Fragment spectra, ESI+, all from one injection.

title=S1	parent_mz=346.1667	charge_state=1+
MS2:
179.143  100 C12H19O+
180.146  16
346.168  11 C16H28NO5S+ precursor
END
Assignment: Composition C16H28NO5S+; not identified further. Elutes at 165 s.

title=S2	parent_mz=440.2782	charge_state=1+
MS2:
60.081  5 C3H10N+
86.096  15 C5H12N+
104.107  90 C5H14NO+
105.110  8
125.000  5 C2H6O4P+
184.073  100 C5H15NO4P+
185.077  6
422.266  6 C20H41NO6P+
440.278  14 C20H43NO7P+ precursor
END
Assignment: Lipid: LPC 12:0 (C20H42NO7P, [M+H]+). The spectrum gives chain length, not branching or attachment site. Elutes at 169 s.

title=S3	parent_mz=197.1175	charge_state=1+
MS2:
67.055  6 C5H7+
69.070  7 C5H9+
72.082  4
74.097  11
91.055  6 C7H7+
100.077  5
109.101  100 C8H13+
110.105  9
127.112  18 C8H15O+
133.103  5
END
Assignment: Composition C11H17O3+; not identified further. Elutes at 148 s.

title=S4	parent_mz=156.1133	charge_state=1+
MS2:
70.065  45 C4H8N+
72.081  75 C4H10N+
97.076  41 C5H9N2+
110.071  99 C5H8N3+
111.092  47 C6H11N2+
112.076  48 C6H10NO+
112.087  68 C5H10N3+
113.107  70 C6H13N2+
114.103  100 C5H12N3+
140.084  41
END
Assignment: Composition C7H14N3O+; not identified further. Elutes at 162 s.

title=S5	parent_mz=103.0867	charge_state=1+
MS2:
56.965  28
58.066  52 C3H8N+
59.061  100 C2H7N2+
60.045  26 C2H6NO+
61.040  11
79.018  11
86.060  9 C4H8NO+
86.096  15
88.023  8
103.087  9 C4H11N2O+ precursor
END
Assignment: Likely formula C4H10N2O ([M+H]+, ion C4H11N2O+). Elutes at 162 s.
Candidates for C4H10N2O [M+H]+, with the chance of each: 1,4,5-oxadiazepane, C1COCCNN1, p=6% | 2-methyl-1,3,4-oxadiazinane, CC1NNCCO1, p=5% | 2,5-dimethyl-1,3,4-oxadiazolidine, CC1NNC(C)O1, p=4% | not listed, p=85%

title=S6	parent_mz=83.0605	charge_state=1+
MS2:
56.050  100 C3H6N+
83.060  55 C4H7N2+ precursor
END
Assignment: Likely formula C4H6N2 ([M+H]+, ion C4H7N2+). Elutes at 155 s.
Candidates for C4H6N2 [M+H]+, with the chance of each: Fomepizole, Cc1cn[nH]c1, p=39% | 4-methylimidazole, Cc1cnc[nH]1, p=9% | not listed, p=52%

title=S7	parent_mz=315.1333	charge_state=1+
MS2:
85.029  54 C4H5O2+
145.101  20 C11H13+
151.112  29 C10H15O+
227.118  64 C14H15N2O+
240.089  48 C14H12N2O2+•
255.113  100 C15H15N2O2+
256.116  22
269.128  37 C16H17N2O2+
287.138  25 C16H19N2O3+
297.123  64 C17H17N2O3+
END
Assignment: Likely formula C17H18N2O4 ([M+H]+, ion C17H19N2O4+). Elutes at 153 s.

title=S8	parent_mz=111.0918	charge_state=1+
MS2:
68.050  11 C4H6N+
69.045  15 C3H5N2+
70.053  38
70.065  44 C4H8N+
71.037  15
71.061  10 C3H7N2+
83.060  38 C4H7N2+
84.081  10 C5H10N+
87.004  18
111.092  100 C6H11N2+ precursor
END
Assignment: Composition C6H11N2+; not identified further. May be an in-source fragment. Elutes at 167 s.

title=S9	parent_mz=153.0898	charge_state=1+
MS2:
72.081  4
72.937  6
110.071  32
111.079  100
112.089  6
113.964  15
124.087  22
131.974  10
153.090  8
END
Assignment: Unassigned. Elutes at 155 s.

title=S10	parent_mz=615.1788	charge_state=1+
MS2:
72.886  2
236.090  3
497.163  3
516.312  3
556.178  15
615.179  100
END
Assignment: Unknown. Elutes at 167 s.

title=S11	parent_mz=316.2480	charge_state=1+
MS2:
60.081  10 C3H10N+
85.028  100 C4H5O2+
86.032  4
155.143  5 C10H19O+
257.174  10 C14H25O4+
316.248  43 C17H34NO4+ precursor
END
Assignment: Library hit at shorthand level: CAR 10:0 | C17H33NO4 | [M+H]+. Elutes at 160 s.

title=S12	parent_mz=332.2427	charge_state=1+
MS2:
60.081  14 C3H10N+
85.029  100 C4H5O2+
119.087  10
145.051  14
147.082  9
161.098  8
193.126  9
297.189  11
315.200  14
332.243  60 C17H34NO5+ precursor
END
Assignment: CAR 10:0;O, C17H33NO5, [M+H]+; acylcarnitine by its class-specific fragments. Elutes at 142 s.

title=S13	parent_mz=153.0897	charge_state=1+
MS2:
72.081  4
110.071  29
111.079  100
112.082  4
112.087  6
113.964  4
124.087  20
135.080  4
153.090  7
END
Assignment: Not annotated. Elutes at 165 s.

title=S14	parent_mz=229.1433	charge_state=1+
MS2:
109.101  100 C8H13+
123.117  16 C9H15+
127.033  16
127.112  58 C8H15O+
137.096  14 C9H13O+
161.096  10 C11H13O+
173.118  13 C9H17O3+
179.107  20 C11H15O2+
186.107  10
197.117  15 C11H17O3+
END
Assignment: Likely formula C12H20O4 ([M+H]+, ion C12H21O4+). Elutes at 147 s.

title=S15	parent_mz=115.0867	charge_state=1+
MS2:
55.055  15 C4H7+
70.065  100 C4H8N+
72.081  91 C4H10N+
73.076  12 C3H9N2+
74.060  12 C3H8NO+
75.055  25 C2H7N2O+
97.076  12 C5H9N2+
98.060  19 C5H8NO+
98.097  10
115.087  12 C5H11N2O+ precursor
END
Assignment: Composition C5H11N2O+; not identified further. Elutes at 171 s.

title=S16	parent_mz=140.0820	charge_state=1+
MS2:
57.045  6 C2H5N2+
58.029  17 C2H4NO+
97.076  6 C5H9N2+
98.071  100 C4H8N3+
99.055  36 C4H7N2O+
99.074  5
113.964  6
122.071  56 C6H8N3+
123.075  4
140.082  75 C6H10N3O+ precursor
END
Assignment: Composition C6H10N3O+; not identified further. Elutes at 173 s.

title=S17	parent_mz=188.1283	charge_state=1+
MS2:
76.040  69 C2H6NO2+
85.101  10 C6H13+
95.086  100 C7H11+
96.089  8
100.112  5 C6H14N+
113.096  11 C7H13O+
121.968  4
END
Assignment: Likely formula C9H17NO3 ([M+H]+, ion C9H18NO3+). Elutes at 129 s.
Candidates for C9H17NO3 [M+H]+, with the chance of each: N-Heptanoylglycine, CCCCCCC(=O)NCC(=O)O, p=47% | 4-methylhexanoylglycine, CCC(C)CCC(=O)NCC(=O)O, p=14% | CC(C)CCCC(=O)NCC(=O)O (in silico), p=4% | not listed, p=35%

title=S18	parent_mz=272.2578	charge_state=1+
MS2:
56.050  10 C3H6N+
57.070  7 C4H9+
81.070  9 C6H9+
95.086  8 C7H11+
224.237  16 C15H30N+
236.237  9 C16H30N+
254.247  100 C16H32NO+
255.211  13
255.251  26
272.258  6 C16H34NO2+ precursor
END
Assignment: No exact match. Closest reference: SPB 17:1;O2 ([M+H]+ 286.2741), shifted by -14.0157 (-CH2). 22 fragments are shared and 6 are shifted. Ion C16H34NO2+, neutral C16H33NO2. The scaffold is a hypothesis. Elutes at 173 s.

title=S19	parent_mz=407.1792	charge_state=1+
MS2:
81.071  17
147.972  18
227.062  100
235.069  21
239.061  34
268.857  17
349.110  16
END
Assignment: Not annotated. Elutes at 149 s.

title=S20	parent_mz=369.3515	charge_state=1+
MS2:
71.086  40 C5H11+
81.070  55 C6H9+
95.086  88 C7H11+
105.071  37
109.101  69 C8H13+
119.086  39 C9H11+
135.117  70 C10H15+
147.117  88 C11H15+
161.132  89 C12H17+
369.352  100 C27H45+ precursor
END
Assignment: Composition C27H45+; not identified further. Elutes at 152 s.

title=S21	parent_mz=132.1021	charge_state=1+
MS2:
72.081  13 C4H10N+
86.096  100 C5H12N+
88.004  15
88.023  14
89.071  12
90.055  10 C3H8NO2+
97.010  12
115.087  17
116.071  10 C5H10NO2+
122.019  9
END
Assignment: Likely formula C6H13NO2 ([M+H]+, ion C6H14NO2+). Elutes at 157 s.
Candidates for C6H13NO2 [M+H]+, with the chance of each: Isoleucine, CCC(C)C(N)C(=O)O, p=6% | Leucine, CC(C)CC(N)C(=O)O, p=4% | [(2R)-2-(methylamino)butyl] formate, CCC(COC=O)NC, p=3% | not listed, p=87%

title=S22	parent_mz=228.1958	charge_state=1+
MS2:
67.055  24 C5H7+
69.070  28 C5H9+
81.070  37 C6H9+
83.086  32 C6H11+
95.086  100 C7H11+
97.101  28 C7H13+
109.101  60 C8H13+
133.103  22
175.148  54 C13H19+
188.106  24
END
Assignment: Composition C13H26NO2+; not identified further. Elutes at 166 s.

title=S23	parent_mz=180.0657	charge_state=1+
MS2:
79.054  5 C6H7+
106.065  4 C7H8N+
134.060  6 C8H8NO+
162.055  100 C9H8NO2+
163.059  12
180.066  14 C9H10NO3+ precursor
END
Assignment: Likely formula C9H9NO3 ([M+H]+, ion C9H10NO3+). Elutes at 137 s.

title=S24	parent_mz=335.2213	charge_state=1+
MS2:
71.086  100 C5H11+
81.070  55 C6H9+
91.054  42 C7H7+
99.080  76 C6H11O+
117.070  69 C9H9+
131.086  41 C10H11+
139.112  42 C9H15O+
141.128  100 C9H17O+
161.096  44 C11H13O+
335.220  56 C20H31O4+ precursor
END
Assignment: Composition C20H31O4+; not identified further. Elutes at 152 s.

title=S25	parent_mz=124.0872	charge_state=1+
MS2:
56.050  15 C3H6N+
68.050  10 C4H6N+
80.050  10 C5H6N+
81.045  19 C4H5N2+
82.053  52
83.060  71 C4H7N2+
84.960  23
97.076  18 C5H9N2+
107.060  14 C6H7N2+
124.087  100 C6H10N3+ precursor
END
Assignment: Composition C6H10N3+; not identified further. Elutes at 166 s.

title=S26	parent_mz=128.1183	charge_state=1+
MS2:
70.065  40 C4H8N+
72.081  24 C4H10N+
83.060  12 C4H7N2+
84.081  14 C5H10N+
85.076  26 C4H9N2+
86.060  9
87.092  9 C4H11N2+
111.092  100 C6H11N2+
112.095  8
128.118  11 C6H14N3+ precursor
END
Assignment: Composition C6H14N3+; not identified further. Elutes at 170 s.
Candidates for C6H13N3 [M+H]+, with the chance of each: 2-(2-methyl-4,5-dihydroimidazol-1-yl)ethanamine, CC1=NCCN1CCN, p=10% | not listed, p=90%

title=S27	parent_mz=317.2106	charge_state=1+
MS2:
71.086  70 C5H11+
81.070  37 C6H9+
99.080  51 C6H11O+
143.086  49 C11H11+
151.112  68 C10H15O+
185.096  39 C13H13O+
201.128  39 C14H17O+
203.107  70 C13H15O2+
299.200  51 C20H27O2+
317.211  100 C20H29O3+ precursor
END
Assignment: Composition C20H29O3+; not identified further. Elutes at 149 s.

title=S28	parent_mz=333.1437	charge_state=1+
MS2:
81.071  9 C6H9+
141.129  10
226.077  15
229.097  19 C13H13N2O2+
241.097  79 C14H13N2O2+
242.104  12 C11H16NO5+
255.113  45 C15H15N2O2+
283.107  100 C16H15N2O3+
284.111  22
301.118  41 C16H17N2O4+
END
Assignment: Likely formula C17H20N2O5 ([M+H]+, ion C17H21N2O5+). Elutes at 134 s.

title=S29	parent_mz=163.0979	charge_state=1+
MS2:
54.034  62 C3H4N+
81.045  50 C4H5N2+
82.053  33
105.034  25
121.065  21
122.071  100 C6H8N3+
123.079  51 C6H9N3+•
136.089  23
139.982  18
163.098  77 C8H11N4+ precursor
END
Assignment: Composition C8H11N4+; not identified further. Elutes at 159 s.

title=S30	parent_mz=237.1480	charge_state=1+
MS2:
57.071  5 C4H9+
69.071  8 C5H9+
88.022  8
95.086  4 C7H11+
135.081  52 C9H11O+
177.129  4
181.086  100 C10H13O3+
182.090  14
END
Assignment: Composition C14H21O3+; not identified further. Elutes at 165 s.

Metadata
Source: Mus musculus
Acquired on: Q-Exactive
Preparation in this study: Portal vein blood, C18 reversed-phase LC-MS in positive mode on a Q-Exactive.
Genotype: LDLR knockout
Material: portal vein blood
Medium: high-fat diet
Method: C18 reversed-phase, positive mode, Q-Exactive
Study: Mouse Blood Metabolites
Keywords: Mouse, Blood
MassIVE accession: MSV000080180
